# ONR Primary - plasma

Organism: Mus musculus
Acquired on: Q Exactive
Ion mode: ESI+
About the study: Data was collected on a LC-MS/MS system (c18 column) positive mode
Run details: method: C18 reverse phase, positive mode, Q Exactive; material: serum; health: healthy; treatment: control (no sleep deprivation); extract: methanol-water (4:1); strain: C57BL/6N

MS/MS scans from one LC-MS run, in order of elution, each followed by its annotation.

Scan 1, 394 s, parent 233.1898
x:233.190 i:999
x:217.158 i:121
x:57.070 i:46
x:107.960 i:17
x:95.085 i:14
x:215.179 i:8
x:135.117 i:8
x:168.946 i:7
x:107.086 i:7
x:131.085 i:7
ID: Ion formula C16H25O+; adduct and structure open.
Assigned peaks: m/z 57.070 C4H9+; m/z 95.085 C7H11+; m/z 107.086 C8H11+; m/z 131.085 C10H11+; m/z 135.117 C10H15+ loss of C6H10O; m/z 215.179 C16H23+ loss of H2O; m/z 217.158 C15H21O+ loss of CH4; m/z 233.190 C16H25O+ (precursor)

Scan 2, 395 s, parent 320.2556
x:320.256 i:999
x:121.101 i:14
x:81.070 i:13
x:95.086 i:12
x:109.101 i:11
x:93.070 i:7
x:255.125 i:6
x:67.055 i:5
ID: Ion formula C18H35NNaO2+; adduct and structure open. This ion alone may not settle the call.
Assigned peaks: m/z 67.055 C5H7+; m/z 81.070 C6H9+; m/z 93.070 C7H9+; m/z 95.086 C7H11+; m/z 109.101 C8H13+; m/z 121.101 C9H13+; m/z 320.256 C18H35NNaO2+ (precursor)

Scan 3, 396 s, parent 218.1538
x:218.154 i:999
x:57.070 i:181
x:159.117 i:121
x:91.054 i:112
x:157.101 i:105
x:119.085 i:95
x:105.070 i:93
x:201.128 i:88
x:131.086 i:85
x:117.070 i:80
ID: Ion formula C14H20NO+; adduct and structure open.
Assigned peaks: m/z 57.070 C4H9+; m/z 91.054 C7H7+; m/z 105.070 C8H9+; m/z 117.070 C9H9+; m/z 119.085 C9H11+ loss of C5H9NO; m/z 131.086 C10H11+ loss of C4H9NO; m/z 157.101 C12H13+ loss of C2H7NO; m/z 159.117 C12H15+ loss of C2H5NO; m/z 201.128 C14H17O+ loss of NH3; m/z 218.154 C14H20NO+ (precursor)

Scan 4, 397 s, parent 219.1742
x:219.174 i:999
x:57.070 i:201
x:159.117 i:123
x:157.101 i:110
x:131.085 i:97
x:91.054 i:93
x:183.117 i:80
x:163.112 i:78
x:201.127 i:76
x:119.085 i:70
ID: Ion formula C15H23O+; adduct and structure open.
Assigned peaks: m/z 57.070 C4H9+; m/z 91.054 C7H7+; m/z 119.085 C9H11+; m/z 131.085 C10H11+ loss of C5H12O; m/z 157.101 C12H13+ loss of C3H10O; m/z 159.117 C12H15+ loss of C3H8O; m/z 163.112 C11H15O+ loss of C4H8; m/z 219.174 C15H23O+ (precursor)

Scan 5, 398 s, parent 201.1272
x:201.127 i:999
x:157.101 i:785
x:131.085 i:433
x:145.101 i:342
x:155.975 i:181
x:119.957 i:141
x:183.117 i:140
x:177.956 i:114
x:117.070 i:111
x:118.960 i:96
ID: Ion formula C14H17O+; adduct and structure open.
Structure candidates for C14H18O2 [M+H-H2O]+, most likely first: 5-(2,3-dihydro-1H-inden-5-yl)pentanoic acid, O=C(O)CCCCc1ccc2c(c1)CCC2 (14%); 4-(5,6,7,8-tetrahydronaphthalen-2-yl)butanoic acid, O=C(O)CCCc1ccc2c(c1)CCCC2 (6%); none of these (80%)
Assigned peaks: m/z 117.070 C9H9+ loss of C5H8O; m/z 131.085 C10H11+ loss of C4H6O; m/z 145.101 C11H13+ loss of C3H4O; m/z 157.101 C12H13+ loss of C2H4O; m/z 183.117 C14H15+ loss of H2O; m/z 201.127 C14H17O+ (precursor)
